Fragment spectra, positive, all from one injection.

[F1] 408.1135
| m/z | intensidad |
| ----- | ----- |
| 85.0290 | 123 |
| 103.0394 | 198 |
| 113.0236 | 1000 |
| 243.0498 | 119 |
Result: Composition C15H22NO12+; not identified further. RT = 385 s.
Peak assignments: 85.0290 C4H5O2+; 103.0394 C4H7O3+; 113.0236 C5H5O3+; 243.0498 C10H11O7+

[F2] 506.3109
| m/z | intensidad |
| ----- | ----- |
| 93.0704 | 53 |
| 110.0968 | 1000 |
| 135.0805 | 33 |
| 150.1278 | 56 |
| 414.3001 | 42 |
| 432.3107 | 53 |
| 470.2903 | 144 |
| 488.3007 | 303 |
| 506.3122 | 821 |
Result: Tentative composition C28H44NO7+. RT = 377 s.
Peak assignments: 93.0704 C7H9+; 110.0968 C7H12N+; 150.1278 C10H16N+; 414.3001 C26H40NO3+ (loss of C2H4O4); 432.3107 C26H42NO4+ (loss of C2H2O3); 470.2903 C28H40NO5+ (loss of 2 H2O); 488.3007 C28H42NO6+ (loss of H2O); 506.3122 C28H44NO7+ precursor

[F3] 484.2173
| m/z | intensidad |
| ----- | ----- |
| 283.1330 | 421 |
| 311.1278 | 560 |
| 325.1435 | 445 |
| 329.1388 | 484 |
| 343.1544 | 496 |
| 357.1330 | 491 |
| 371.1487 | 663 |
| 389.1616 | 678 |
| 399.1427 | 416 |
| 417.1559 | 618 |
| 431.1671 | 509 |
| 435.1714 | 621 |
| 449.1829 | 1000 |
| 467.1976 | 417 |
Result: Composition C23H34NO10+; not identified further. RT = 380 s.
Peak assignments: 325.1435 C20H21O4+; 343.1544 C20H23O5+; 371.1487 C21H23O6+; 389.1616 C21H25O7+ (loss of C2H9NO3); 417.1559 C22H25O8+ (loss of CH9NO2); 449.1829 C23H29O9+ (loss of H2O + NH3)

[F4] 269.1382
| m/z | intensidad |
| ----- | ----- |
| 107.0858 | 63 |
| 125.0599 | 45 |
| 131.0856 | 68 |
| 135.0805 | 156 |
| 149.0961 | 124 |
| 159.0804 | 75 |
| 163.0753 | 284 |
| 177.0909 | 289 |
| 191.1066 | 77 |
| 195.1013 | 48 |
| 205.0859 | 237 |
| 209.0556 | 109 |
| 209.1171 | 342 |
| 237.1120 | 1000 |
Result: Ion C14H21O5+, likely [M+H]+ of C14H20O5; structure open. RT = 389 s.
Peak assignments: 107.0858 C8H11+; 125.0599 C7H9O2+; 131.0856 C10H11+; 135.0805 C9H11O+; 149.0961 C10H13O+; 159.0804 C11H11O+; 163.0753 C10H11O2+; 177.0909 C11H13O2+ (loss of C3H8O3); 191.1066 C12H15O2+ (loss of C2H6O3); 195.1013 C11H15O3+ (loss of C3H6O2); 205.0859 C12H13O3+ (loss of C2H8O2); 209.1171 C12H17O3+ (loss of C2H4O2); 237.1120 C13H17O4+ (loss of CH4O)

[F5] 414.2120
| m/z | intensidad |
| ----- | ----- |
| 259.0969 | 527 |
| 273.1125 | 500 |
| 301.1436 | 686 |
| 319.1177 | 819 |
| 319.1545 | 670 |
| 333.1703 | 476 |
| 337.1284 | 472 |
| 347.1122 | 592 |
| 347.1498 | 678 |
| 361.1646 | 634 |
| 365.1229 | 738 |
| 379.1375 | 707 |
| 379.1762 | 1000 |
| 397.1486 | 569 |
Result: Ion C20H32NO8+, likely [M+NH4]+ of C20H28O8; structure open. RT = 377 s.
Peak assignments: 301.1436 C18H21O4+; 319.1177 C17H19O6+ (loss of C3H13NO2); 319.1545 C18H23O5+ (loss of C2H9NO3); 333.1703 C19H25O5+ (loss of CH7NO3); 337.1284 C17H21O7+ (loss of C3H11NO); 347.1498 C19H23O6+ (loss of CH9NO2); 361.1646 C20H25O6+ (loss of 2 H2O + NH3); 379.1762 C20H27O7+ (loss of H2O + NH3)

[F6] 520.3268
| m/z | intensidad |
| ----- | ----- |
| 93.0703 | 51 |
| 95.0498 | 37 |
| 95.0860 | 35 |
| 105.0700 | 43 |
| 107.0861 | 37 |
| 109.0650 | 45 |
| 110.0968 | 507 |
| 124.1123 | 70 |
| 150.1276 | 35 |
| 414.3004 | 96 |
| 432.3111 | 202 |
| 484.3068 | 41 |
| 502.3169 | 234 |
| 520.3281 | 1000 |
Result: Composition C29H46NO7+; not identified further. RT = 376 s.
Peak assignments: 93.0703 C7H9+; 95.0498 C6H7O+; 95.0860 C7H11+; 105.0700 C8H9+; 107.0861 C8H11+; 109.0650 C7H9O+; 110.0968 C7H12N+; 124.1123 C8H14N+; 150.1276 C10H16N+; 414.3004 C26H40NO3+; 432.3111 C26H42NO4+ (loss of C3H4O3); 484.3068 C29H42NO5+ (loss of 2 H2O); 502.3169 C29H44NO6+ (loss of H2O); 520.3281 C29H46NO7+ precursor

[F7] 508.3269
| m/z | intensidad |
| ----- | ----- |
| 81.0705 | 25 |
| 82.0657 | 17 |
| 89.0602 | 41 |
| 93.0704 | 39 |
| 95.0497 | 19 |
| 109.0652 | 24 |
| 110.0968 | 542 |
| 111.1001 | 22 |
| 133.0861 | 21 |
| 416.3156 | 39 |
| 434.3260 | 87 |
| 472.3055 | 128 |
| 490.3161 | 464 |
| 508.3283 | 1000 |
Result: Composition C28H46NO7+; not identified further. RT = 378 s.
Peak assignments: 81.0705 C6H9+; 93.0704 C7H9+; 109.0652 C7H9O+; 110.0968 C7H12N+; 472.3055 C28H42NO5+ (loss of 2 H2O); 490.3161 C28H44NO6+ (loss of H2O); 508.3283 C28H46NO7+ precursor

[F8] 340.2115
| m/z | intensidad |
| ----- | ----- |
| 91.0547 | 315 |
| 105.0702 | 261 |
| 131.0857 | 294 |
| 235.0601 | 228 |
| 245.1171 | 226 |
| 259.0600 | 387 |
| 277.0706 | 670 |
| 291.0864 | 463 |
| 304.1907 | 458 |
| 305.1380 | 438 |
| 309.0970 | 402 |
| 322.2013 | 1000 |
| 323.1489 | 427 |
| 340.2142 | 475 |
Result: Composition C18H30NO5+; not identified further. RT = 374 s.
Peak assignments: 91.0547 C7H7+; 105.0702 C8H9+; 131.0857 C10H11+; 245.1171 C15H17O3+ (loss of C3H13NO2); 304.1907 C18H26NO3+ (loss of 2 H2O); 322.2013 C18H28NO4+ (loss of H2O); 340.2142 C18H30NO5+ precursor

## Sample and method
Source given for the study: environmental samples
MS platform: Q Exactive
Study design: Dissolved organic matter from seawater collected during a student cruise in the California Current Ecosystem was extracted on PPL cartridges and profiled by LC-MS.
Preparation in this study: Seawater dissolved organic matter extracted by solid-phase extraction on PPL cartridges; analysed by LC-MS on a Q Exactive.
Extract: solid-phase extraction, PPL cartridge
Material: seawater dissolved organic matter
Setting: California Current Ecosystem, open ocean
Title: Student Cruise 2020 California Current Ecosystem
Keywords: DOM, Ocean, CCE
MassIVE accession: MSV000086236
